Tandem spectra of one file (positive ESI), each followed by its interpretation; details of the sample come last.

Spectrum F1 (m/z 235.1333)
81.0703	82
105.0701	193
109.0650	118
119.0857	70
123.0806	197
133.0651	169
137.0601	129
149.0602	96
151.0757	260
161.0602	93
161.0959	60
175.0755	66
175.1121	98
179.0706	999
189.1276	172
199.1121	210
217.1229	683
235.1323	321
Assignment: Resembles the [M+H]+ spectrum of Alloalantolactone (C=C1C(=O)OC2CC3(C)CCCC(C)=C3CC12, m/z 233.1536); the precursor differs by +O -CH2. Likely C14H18O3, observed as [M+H]+. The scaffold is a hypothesis. RT = 319 s.
Peak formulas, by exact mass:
- 81.0703 C6H9+
- 105.0701 C8H9+
- 109.0650 C7H9O+
- 119.0857 C9H11+
- 123.0806 C8H11O+
- 133.0651 C9H9O+
- 137.0601 C8H9O2+
- 151.0757 C9H11O2+
- 161.0602 C10H9O2+
- 161.0959 C11H13O+
- 175.0755 C11H11O2+
- 179.0706 C10H11O3+
- 189.1276 C13H17O+
- 199.1121 C14H15O+
- 217.1229 C14H17O2+
- 235.1323 C14H19O3+ precursor

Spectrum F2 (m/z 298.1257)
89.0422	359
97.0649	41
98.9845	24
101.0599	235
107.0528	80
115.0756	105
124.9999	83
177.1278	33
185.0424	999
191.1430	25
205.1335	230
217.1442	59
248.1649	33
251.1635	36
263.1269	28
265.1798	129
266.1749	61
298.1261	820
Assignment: Likely formula C12H21NO6 ([M+Na]+, ion C12H21NNaO6+). Class: Carboxylic acids and derivatives. This ion alone may not settle the call. Confidence 0.92. RT = 315 s.
Peak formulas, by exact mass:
- 97.0649 C6H9O+
- 101.0599 C5H9O2+
- 115.0756 C6H11O2+
- 185.0424 C6H10NaO5+
- 217.1442 C11H21O4+
- 298.1261 C12H21NNaO6+ precursor

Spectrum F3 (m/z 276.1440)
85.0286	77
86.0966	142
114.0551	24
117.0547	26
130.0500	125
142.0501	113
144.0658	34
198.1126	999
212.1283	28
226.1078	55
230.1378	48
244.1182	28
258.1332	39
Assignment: Likely formula C12H21NO6 ([M+H]+, ion C12H22NO6+). Class: Carboxylic acids and derivatives. Confidence 0.99. RT = 315 s.
Peak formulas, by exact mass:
- 85.0286 C4H5O2+
- 86.0966 C5H12N+
- 130.0500 C5H8NO3+
- 142.0501 C6H8NO3+
- 198.1126 C10H16NO3+
- 226.1078 C11H16NO4+

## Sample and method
Species: Pseudo-nitzschia delicatissima
MS platform: Q-Exactive
Material: culture dissolved organic matter
Extract: unfiltered
Title: Pseudonitzschia Metabolomes
MassIVE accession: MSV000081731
